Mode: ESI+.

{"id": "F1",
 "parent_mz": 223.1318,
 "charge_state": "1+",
 "peak_list": [[73.028, 100, "C3H5O2+ (C10H14O lost)"], [89.059, 57], [73.065, 34, "C4H9O+ (C9H10O2 lost)"], [207.032, 24], [57.070, 21, "C4H9+ (C9H10O3 lost)"], [133.085, 20], [59.049, 13, "C3H7O+ (C10H12O2 lost)"], [179.142, 12, "C12H19O+ (CO2 lost)"], [149.023, 11], [207.137, 9], [131.106, 8, "C7H15O2+ (C6H4O lost)"], [195.122, 8], [209.011, 8], [194.161, 7], [205.122, 6, "C13H17O2+ (H2O lost)"], [111.080, 6, "C7H11O+ (C6H8O2 lost)"], [176.151, 6], [205.158, 6], [137.095, 5, "C9H13O+ (C4H6O2 lost)"], [109.101, 5, "C8H13+ (C5H6O3 lost)"], [167.106, 5, "C10H15O2+ (C3H4O lost)"], [223.133, 5, "precursor"], [107.085, 5, "C8H11+ (C5H8O3 lost)"], [121.101, 4, "C9H13+ (C4H6O3 lost)"], [87.044, 4, "C4H7O2+ (C9H12O lost)"], [95.085, 4, "C7H11+ (C6H8O3 lost)"], [163.111, 4], [177.054, 4], [137.059, 4], [208.032, 4], [153.090, 3], [154.094, 3], [166.094, 3], [112.083, 3], [123.080, 3], [147.116, 3]]}
ID: C13H19O3+; most likely C13H18O3 as [M+H]+. No structure assigned. Retention 102 s.

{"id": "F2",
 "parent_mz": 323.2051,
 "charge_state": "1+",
 "peak_list": [[73.028, 100, "C3H5O2+"], [87.044, 92, "C4H7O2+"], [59.049, 63, "C3H7O+"], [101.059, 33, "C5H9O2+"], [115.075, 30, "C6H11O2+"], [299.061, 23], [57.070, 9, "C4H9+"], [95.085, 9, "C7H11+"], [109.101, 8, "C8H13+"], [73.065, 8, "C4H9O+"], [117.091, 7, "C6H13O2+"], [83.085, 6, "C6H11+"], [69.070, 5, "C5H9+"], [97.101, 5, "C7H13+"], [97.064, 5, "C6H9O+"], [300.061, 5], [123.117, 4, "C9H15+"], [131.070, 4, "C6H11O3+ (C9H20O4 lost)"], [103.075, 4, "C5H11O2+"], [60.044, 4], [71.085, 4], [171.137, 4], [57.033, 3], [111.116, 3], [89.059, 3], [281.050, 3], [81.070, 3], [188.974, 3], [52.970, 2], [74.060, 2], [66.084, 2]]}
ID: C15H31O7+; most likely C15H30O7 as [M+H]+. No structure assigned. Retention 95 s.

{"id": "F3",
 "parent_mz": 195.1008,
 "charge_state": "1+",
 "peak_list": [[89.059, 100], [45.033, 77, "C2H5O+ (C9H10O2 lost)"], [167.055, 51], [133.085, 25], [149.044, 24], [139.111, 20, "C9H15O+ (C2O2 lost)"], [57.070, 13, "C4H9+ (C7H6O3 lost)"], [168.054, 12], [177.163, 8], [135.116, 7], [195.101, 7, "precursor"], [177.127, 7], [73.028, 7, "C3H5O2+ (C8H10O lost)"], [59.049, 7, "C3H7O+ (C8H8O2 lost)"], [139.075, 6, "C8H11O2+ (C3H4O lost)"], [177.090, 6, "C11H13O2+ (H2O lost)"], [121.101, 6, "C9H13+ (C2H2O3 lost)"], [169.051, 6], [107.085, 5, "C8H11+ (C3H4O3 lost)"], [149.132, 5], [151.096, 5], [150.044, 5], [107.070, 5, "C4H11O3+ (C7H4 lost)"], [81.070, 5, "C6H9+ (C5H6O3 lost)"], [137.096, 5, "C9H13O+ (C2H2O2 lost)"], [149.096, 4, "C10H13O+ (CH2O2 lost)"], [159.116, 4], [138.066, 4], [95.085, 4, "C7H11+ (C4H4O3 lost)"], [93.069, 4, "C7H9+ (C4H6O3 lost)"], [163.075, 4], [69.070, 3], [109.101, 3], [60.044, 3], [151.041, 3], [163.038, 3]]}
ID: C11H15O3+; most likely C11H14O3 as [M+H]+. No structure assigned. Retention 100 s.

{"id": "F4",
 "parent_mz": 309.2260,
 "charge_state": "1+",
 "peak_list": [[59.049, 100, "C3H7O+"], [101.059, 21, "C5H9O2+"], [73.028, 20, "C3H5O2+"], [117.091, 17, "C6H13O2+ (C9H20O4 lost)"], [87.044, 13, "C4H7O2+"], [73.065, 10, "C4H9O+"], [57.033, 7, "C3H5O+"], [57.070, 4], [89.059, 3], [95.085, 3], [60.052, 2], [99.080, 2]]}
ID: C15H33O6+; most likely C15H32O6 as [M+H]+. No structure assigned. Likely class: Organooxygen compounds. Retention 90 s.

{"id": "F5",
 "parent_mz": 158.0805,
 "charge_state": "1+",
 "peak_list": [[69.070, 100, "C5H9+ (C2H3NO3 lost)"], [43.018, 86, "C2H3O+ (C5H9NO2 lost)"], [97.101, 77], [111.116, 65], [139.111, 55], [141.090, 48], [158.081, 47, "precursor"], [57.070, 46, "C4H9+ (C3H3NO3 lost)"], [97.064, 45, "C6H9O+ (CH3NO2 lost)"], [83.085, 38, "C6H11+ (CHNO3 lost)"], [55.054, 36, "C4H7+ (C3H5NO3 lost)"], [102.091, 31, "C5H12NO+ (C2O2 lost)"], [95.085, 31], [121.101, 26], [57.033, 26, "C3H5O+ (C4H7NO2 lost)"], [73.028, 24, "C3H5O2+ (C4H7NO lost)"], [139.075, 24], [81.070, 23, "C6H9+ (CH3NO3 lost)"], [111.080, 21], [71.049, 21, "C4H7O+ (C3H5NO2 lost)"], [87.044, 20, "C4H7O2+ (C3H5NO lost)"], [93.069, 20], [99.080, 19, "C6H11O+ (CHNO2 lost)"], [59.049, 18, "C3H7O+ (C4H5NO2 lost)"], [83.049, 17, "C5H7O+ (C2H5NO2 lost)"], [113.096, 16], [99.044, 16, "C5H7O2+ (C2H5NO lost)"], [73.065, 14, "C4H9O+ (C3H3NO2 lost)"], [46.029, 14, "CH4NO+ (C6H8O2 lost)"], [71.085, 11, "C5H11+ (C2HNO3 lost)"], [113.059, 9, "C6H9O2+ (CH3NO lost)"], [131.085, 9], [70.073, 9], [85.064, 9, "C5H9O+ (C2H3NO2 lost)"], [101.059, 9, "C5H9O2+ (C2H3NO lost)"], [67.054, 9, "C5H7+ (C2H5NO3 lost)"]]}
ID: Ion formula C7H12NO3+; adduct and structure open. Retention 100 s.

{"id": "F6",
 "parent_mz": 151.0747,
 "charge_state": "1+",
 "peak_list": [[109.064, 100, "C7H9O+ (C2H2O lost)"], [45.033, 59, "C2H5O+ (C7H6O lost)"], [107.085, 47, "C8H11+ (CO2 lost)"], [43.018, 40, "C2H3O+ (C7H8O lost)"], [89.059, 38], [109.101, 34], [123.080, 27, "C8H11O+ (CO lost)"], [123.116, 27], [151.075, 21, "precursor"], [133.101, 21], [81.070, 16, "C6H9+ (C3H2O2 lost)"], [93.070, 14, "C7H9+ (C2H2O2 lost)"], [95.085, 13, "C7H11+ (C2O2 lost)"], [105.069, 11, "C8H9+ (CH2O2 lost)"], [122.060, 10], [59.049, 10, "C3H7O+ (C6H4O lost)"], [43.054, 8, "C3H7+ (C6H4O2 lost)"], [95.049, 7, "C6H7O+ (C3H4O lost)"], [135.044, 6, "C8H7O2+ (CH4 lost)"], [91.054, 6, "C7H7+ (C2H4O2 lost)"], [67.054, 5, "C5H7+ (C4H4O2 lost)"], [133.064, 4, "C9H9O+ (H2O lost)"], [122.984, 4], [73.065, 4], [74.068, 4], [121.101, 4], [41.039, 3], [57.070, 3], [69.070, 3], [110.067, 3], [79.054, 3], [57.033, 2]]}
ID: Ion formula C9H11O2+; adduct and structure open. Retention 99 s.

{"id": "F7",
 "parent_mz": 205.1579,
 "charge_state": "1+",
 "peak_list": [[191.142, 100, "C13H19O+ (CH2 lost)"], [121.101, 34, "C9H13+ (C5H8O lost)"], [73.028, 29], [87.044, 28], [149.132, 22, "C11H17+ (C3H4O lost)"], [109.101, 16, "C8H13+ (C6H8O lost)"], [95.085, 16, "C7H11+ (C7H10O lost)"], [205.158, 15, "precursor"], [81.070, 14, "C6H9+ (C8H12O lost)"], [135.116, 13, "C10H15+ (C4H6O lost)"], [73.065, 13, "C4H9O+ (C10H12 lost)"], [123.116, 10, "C9H15+ (C5H6O lost)"], [107.085, 10, "C8H11+ (C6H10O lost)"], [57.070, 6, "C4H9+ (C10H12O lost)"], [69.070, 6, "C5H9+ (C9H12O lost)"], [115.075, 5], [147.116, 5, "C11H15+ (C3H6O lost)"], [160.096, 5], [145.101, 5, "C11H13+ (C3H8O lost)"], [93.070, 4, "C7H9+ (C7H12O lost)"], [187.148, 4, "C14H19+ (H2O lost)"], [158.081, 4], [97.101, 4], [83.085, 4], [149.023, 3], [163.147, 3], [59.049, 3], [163.111, 3], [119.085, 3], [187.111, 3], [122.104, 3], [74.032, 2], [187.096, 2], [159.117, 2], [105.069, 2], [57.033, 2]]}
ID: Ion formula C14H21O+; adduct and structure open. Retention 95 s.

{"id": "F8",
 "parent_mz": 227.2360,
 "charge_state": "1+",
 "peak_list": [[57.070, 100, "C4H9+ (C11H22O lost)"], [69.070, 70, "C5H9+ (C10H22O lost)"], [83.085, 57, "C6H11+ (C9H20O lost)"], [95.085, 44, "C7H11+ (C8H20O lost)"], [71.085, 38, "C5H11+ (C10H20O lost)"], [109.101, 37, "C8H13+ (C7H18O lost)"], [55.054, 36, "C4H7+ (C11H24O lost)"], [193.122, 33], [97.101, 32, "C7H13+ (C8H18O lost)"], [60.044, 27], [85.101, 26, "C6H13+ (C9H18O lost)"], [81.070, 25, "C6H9+ (C9H22O lost)"], [113.059, 25], [175.111, 25], [99.044, 24], [123.116, 23, "C9H15+ (C6H16O lost)"], [147.116, 23], [121.101, 21], [107.085, 20], [123.080, 20], [169.122, 20], [71.049, 19, "C4H7O+ (C11H24 lost)"], [151.112, 19], [85.065, 18, "C5H9O+ (C10H22 lost)"], [93.070, 18], [97.065, 16], [125.096, 16], [211.132, 16], [165.090, 16], [101.059, 16], [127.111, 16, "C8H15O+ (C7H16 lost)"], [137.096, 15], [111.116, 15, "C8H15+ (C7H16O lost)"], [111.080, 15], [59.049, 14, "C3H7O+ (C12H24 lost)"], [127.075, 14]]}
ID: C15H31O+; most likely C15H30O as [M+H]+. No structure assigned. Retention 93 s.

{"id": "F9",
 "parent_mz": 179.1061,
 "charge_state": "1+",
 "peak_list": [[73.028, 100, "C3H5O2+ (C8H10 lost)"], [179.106, 84, "precursor"], [121.101, 74, "C9H13+ (C2H2O2 lost)"], [59.049, 62, "C3H7O+ (C8H8O lost)"], [161.096, 47, "C11H13O+ (H2O lost)"], [119.085, 46, "C9H11+ (C2H4O2 lost)"], [45.033, 44, "C2H5O+ (C9H10O lost)"], [161.132, 41], [89.059, 40], [123.080, 39, "C8H11O+ (C3H4O lost)"], [121.064, 36, "C8H9O+ (C3H6O lost)"], [135.116, 35, "C10H15+ (CO2 lost)"], [57.070, 33, "C4H9+ (C7H6O2 lost)"], [163.111, 33], [107.085, 32, "C8H11+ (C3H4O2 lost)"], [135.080, 32, "C9H11O+ (C2H4O lost)"], [43.018, 32, "C2H3O+ (C9H12O lost)"], [95.049, 31, "C6H7O+ (C5H8O lost)"], [81.070, 31, "C6H9+ (C5H6O2 lost)"], [95.085, 30, "C7H11+ (C4H4O2 lost)"], [109.101, 29, "C8H13+ (C3H2O2 lost)"], [93.070, 27, "C7H9+ (C4H6O2 lost)"], [163.075, 26, "C10H11O2+ (CH4 lost)"], [137.096, 25, "C9H13O+ (C2H2O lost)"], [105.069, 25, "C8H9+ (C3H6O2 lost)"], [107.070, 24], [135.044, 23, "C8H7O2+ (C3H8 lost)"], [133.101, 21, "C10H13+ (CH2O2 lost)"], [123.116, 21, "C9H15+ (C2O2 lost)"], [163.132, 19], [71.049, 17, "C4H7O+ (C7H8O lost)"], [83.085, 16, "C6H11+ (C5H4O2 lost)"], [163.147, 16], [55.054, 14, "C4H7+ (C7H8O2 lost)"], [139.075, 13, "C8H11O2+ (C3H4 lost)"], [109.064, 12, "C7H9O+ (C4H6O lost)"]]}
ID: Ion formula C11H15O2+; adduct and structure open. Retention 92 s.

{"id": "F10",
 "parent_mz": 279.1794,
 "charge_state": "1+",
 "peak_list": [[87.044, 100, "C4H7O2+ (C9H20O4 lost)"], [59.049, 94, "C3H7O+"], [149.023, 93], [57.070, 25, "C4H9+"], [101.059, 25, "C5H9O2+ (C8H18O4 lost)"], [60.044, 12], [236.172, 10], [117.091, 8, "C6H13O2+ (C7H14O4 lost)"], [57.033, 7, "C3H5O+"], [73.028, 7, "C3H5O2+"], [150.026, 5], [95.085, 4, "C7H11+ (C6H16O6 lost)"], [222.120, 3], [109.101, 3], [89.059, 3], [81.070, 3], [88.047, 3], [123.116, 2], [135.116, 2], [235.168, 2], [167.033, 2], [115.075, 2], [233.153, 2]]}
ID: Ion formula C13H27O6+; adduct and structure open. Retention 93 s.

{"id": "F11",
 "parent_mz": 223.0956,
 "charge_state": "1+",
 "peak_list": [[73.028, 100, "C3H5O2+ (C9H10O2 lost)"], [89.059, 59, "C4H9O2+ (C8H6O2 lost)"], [73.065, 34, "C4H9O+ (C8H6O3 lost)"], [207.032, 27], [133.085, 18], [57.070, 16, "C4H9+ (C8H6O4 lost)"], [59.049, 13, "C3H7O+ (C9H8O3 lost)"], [179.142, 12], [149.023, 11, "C8H5O3+ (C4H10O lost)"], [209.011, 11], [131.106, 8], [195.122, 8], [194.161, 8], [205.122, 6], [207.137, 6], [167.106, 5, "C10H15O2+ (C2O2 lost)"], [205.158, 5], [111.080, 5, "C7H11O+ (C5H4O3 lost)"], [135.116, 4, "C10H15+ (C2O4 lost)"], [107.085, 4, "C8H11+ (C4H4O4 lost)"], [187.148, 4], [165.091, 4], [95.085, 4], [87.044, 4], [176.151, 4], [151.096, 4], [57.033, 4], [121.101, 3], [93.070, 3], [208.032, 3], [137.096, 3], [69.070, 3], [99.044, 3], [112.083, 3], [123.080, 3], [109.065, 3]]}
ID: C12H15O4+; most likely C12H14O4 as [M+H]+. No structure assigned. Retention 89 s.

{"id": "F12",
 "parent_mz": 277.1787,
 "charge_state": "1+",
 "peak_list": [[277.179, 100, "precursor"], [235.169, 52, "C15H23O2+ (C2H2O lost)"], [221.117, 19, "C13H17O3+ (C4H8 lost)"], [57.070, 12, "C4H9+"], [87.044, 11, "C4H7O2+ (C13H18O lost)"], [60.044, 6], [59.049, 5, "C3H7O+"], [183.116, 4, "C14H15+ (C3H10O3 lost)"], [236.173, 4], [159.116, 4, "C12H15+ (C5H10O3 lost)"], [161.096, 3, "C11H13O+ (C6H12O2 lost)"], [73.028, 3, "C3H5O2+"], [171.138, 3, "C10H19O2+ (C7H6O lost)"], [201.127, 3, "C14H17O+ (C3H8O2 lost)"], [177.091, 2, "C11H13O2+ (C6H12O lost)"], [109.101, 2, "C8H13+ (C9H12O3 lost)"], [222.120, 2], [115.075, 2], [177.127, 2], [107.085, 2], [101.059, 1], [159.080, 1], [219.174, 1], [143.106, 1], [123.080, 1], [221.153, 1], [173.132, 1], [69.070, 1], [259.169, 1], [97.064, 1], [83.085, 1], [121.101, 1], [133.101, 1], [131.085, 1]]}
ID: Ion formula C17H25O3+; adduct and structure open. Retention 95 s.

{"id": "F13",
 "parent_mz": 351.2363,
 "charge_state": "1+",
 "peak_list": [[101.059, 100, "C5H9O2+"], [87.044, 14, "C4H7O2+"], [59.049, 10, "C3H7O+"], [73.028, 5, "C3H5O2+"], [102.063, 3]]}
ID: C17H35O7+; most likely C17H34O7 as [M+H]+. No structure assigned. Retention 90 s.

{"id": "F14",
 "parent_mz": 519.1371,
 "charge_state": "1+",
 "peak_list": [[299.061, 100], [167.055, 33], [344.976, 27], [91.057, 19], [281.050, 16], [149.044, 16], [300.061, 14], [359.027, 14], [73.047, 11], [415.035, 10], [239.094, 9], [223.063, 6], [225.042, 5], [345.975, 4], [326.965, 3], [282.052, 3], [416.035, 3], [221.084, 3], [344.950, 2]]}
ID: Unknown. Retention 96 s.

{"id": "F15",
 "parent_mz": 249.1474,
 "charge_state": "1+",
 "peak_list": [[161.096, 100, "C11H13O+ (C4H8O2 lost)"], [193.122, 98, "C12H17O2+ (C3H4O lost)"], [59.049, 94, "C3H7O+ (C12H14O2 lost)"], [115.075, 63, "C6H11O2+ (C9H10O lost)"], [249.148, 57, "precursor"], [57.070, 43, "C4H9+ (C11H12O3 lost)"], [231.137, 30, "C15H19O2+ (H2O lost)"], [73.028, 29, "C3H5O2+ (C12H16O lost)"], [101.059, 28, "C5H9O2+ (C10H12O lost)"], [97.064, 19, "C6H9O+ (C9H12O2 lost)"], [118.077, 17, "C9H10+•"], [189.127, 17, "C13H17O+ (C2H4O2 lost)"], [144.065, 16], [203.143, 16, "C14H19O+ (CH2O2 lost)"], [109.101, 16, "C8H13+ (C7H8O3 lost)"], [71.085, 15, "C5H11+ (C10H10O3 lost)"], [57.033, 15, "C3H5O+ (C12H16O2 lost)"], [207.137, 14, "C13H19O2+ (C2H2O lost)"], [69.070, 13, "C5H9+ (C10H12O3 lost)"], [95.085, 12, "C7H11+ (C8H10O3 lost)"], [123.080, 12, "C8H11O+ (C7H10O2 lost)"], [87.044, 12, "C4H7O2+ (C11H14O lost)"], [107.085, 12, "C8H11+ (C7H10O3 lost)"], [213.127, 11, "C15H17O+ (2 H2O lost)"], [123.044, 10, "C7H7O2+ (C8H14O lost)"], [119.085, 10, "C9H11+ (C6H10O3 lost)"], [191.106, 10, "C12H15O2+ (C3H6O lost)"], [137.059, 10, "C8H9O2+ (C7H12O lost)"], [81.070, 10, "C6H9+ (C9H12O3 lost)"], [133.101, 10, "C10H13+ (C5H8O3 lost)"], [145.101, 10, "C11H13+ (C4H8O3 lost)"], [176.119, 9], [161.132, 9, "C12H17+ (C3H4O3 lost)"], [235.169, 9], [71.049, 9, "C4H7O+ (C11H14O2 lost)"], [203.179, 8]]}
ID: Ion formula C15H21O3+; adduct and structure open. Retention 103 s.

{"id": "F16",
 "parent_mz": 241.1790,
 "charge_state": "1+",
 "peak_list": [[57.070, 100, "C4H9+ (C10H16O3 lost)"], [69.070, 47, "C5H9+ (C9H16O3 lost)"], [71.085, 41, "C5H11+ (C9H14O3 lost)"], [83.085, 39, "C6H11+ (C8H14O3 lost)"], [81.070, 34, "C6H9+ (C8H16O3 lost)"], [109.101, 32, "C8H13+ (C6H12O3 lost)"], [95.085, 31, "C7H11+ (C7H14O3 lost)"], [169.086, 31, "C9H13O3+ (C5H12 lost)"], [123.080, 28, "C8H11O+ (C6H14O2 lost)"], [97.101, 27, "C7H13+ (C7H12O3 lost)"], [155.070, 27, "C8H11O3+ (C6H14 lost)"], [71.049, 25, "C4H7O+ (C10H18O2 lost)"], [99.044, 24, "C5H7O2+ (C9H18O lost)"], [107.085, 21, "C8H11+ (C6H14O3 lost)"], [225.148, 21, "C13H21O3+ (CH4 lost)"], [207.137, 21, "C13H19O2+ (CH6O lost)"], [121.101, 21, "C9H13+ (C5H12O3 lost)"], [97.064, 20, "C6H9O+ (C8H16O2 lost)"], [127.075, 20, "C7H11O2+ (C7H14O lost)"], [60.044, 19], [125.096, 19, "C8H13O+ (C6H12O2 lost)"], [95.049, 19, "C6H7O+ (C8H18O2 lost)"], [141.091, 19, "C8H13O2+ (C6H12O lost)"], [73.028, 19, "C3H5O2+ (C11H20O lost)"], [123.117, 18, "C9H15+ (C5H10O3 lost)"], [207.101, 17], [151.075, 16], [135.116, 16, "C10H15+ (C4H10O3 lost)"], [87.080, 16, "C5H11O+ (C9H14O2 lost)"], [99.080, 16, "C6H11O+ (C8H14O2 lost)"], [165.090, 15], [197.153, 15, "C12H21O2+ (C2H4O lost)"], [93.070, 15, "C7H9+ (C7H16O3 lost)"], [181.122, 15, "C11H17O2+ (C3H8O lost)"], [179.106, 15, "C11H15O2+ (C3H10O lost)"], [137.096, 15, "C9H13O+ (C5H12O2 lost)"]]}
ID: Ion formula C14H25O3+; adduct and structure open. Retention 89 s.

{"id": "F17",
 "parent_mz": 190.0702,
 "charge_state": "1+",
 "peak_list": [[73.028, 100, "C3H5O2+ (C4H7NO3 lost)"], [144.065, 78, "C6H10NO3+ (CH2O2 lost)"], [175.148, 15], [59.049, 14, "C3H7O+ (C4H5NO4 lost)"], [73.064, 6, "C4H9O+ (C3H3NO4 lost)"], [145.101, 4], [57.070, 4], [145.069, 4], [135.116, 4], [133.101, 3], [173.096, 3], [167.055, 3], [131.085, 3], [83.085, 3], [147.116, 2], [95.085, 2], [107.085, 2]]}
ID: C7H12NO5+; most likely C7H11NO5 as [M+H]+. No structure assigned. Likely class: Carboxylic acids and derivatives. Retention 90 s.

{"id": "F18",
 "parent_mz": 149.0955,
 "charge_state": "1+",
 "peak_list": [[109.064, 100, "C7H9O+ (C3H4 lost)"], [45.033, 56, "C2H5O+ (C8H8 lost)"], [107.085, 46, "C8H11+ (C2H2O lost)"], [43.018, 40, "C2H3O+ (C8H10 lost)"], [89.059, 37], [109.101, 35], [123.116, 29], [123.080, 24, "C8H11O+ (C2H2 lost)"], [133.101, 21], [81.070, 16, "C6H9+ (C4H4O lost)"], [93.070, 15, "C7H9+ (C3H4O lost)"], [59.049, 14, "C3H7O+ (C7H6 lost)"], [95.085, 13, "C7H11+ (C3H2O lost)"], [105.070, 10, "C8H9+ (C2H4O lost)"], [135.044, 7], [95.049, 7, "C6H7O+ (C4H6 lost)"], [43.054, 6, "C3H7+ (C7H6O lost)"], [91.054, 6, "C7H7+ (C3H6O lost)"], [122.060, 6], [67.054, 5, "C5H7+ (C5H6O lost)"], [110.067, 5], [122.984, 4], [133.064, 4, "C9H9O+ (CH4 lost)"], [74.068, 4], [121.101, 4], [73.065, 3], [69.070, 3], [41.038, 3], [57.070, 3], [57.033, 3], [83.060, 3], [79.054, 2], [108.089, 2]]}
ID: Ion formula C10H13O+; adduct and structure open. Retention 90 s.

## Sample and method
Source: Archangium primigenium
Mass spectrometer: Orbitrap Fusion
Method: Orbitrap Fusion
Project: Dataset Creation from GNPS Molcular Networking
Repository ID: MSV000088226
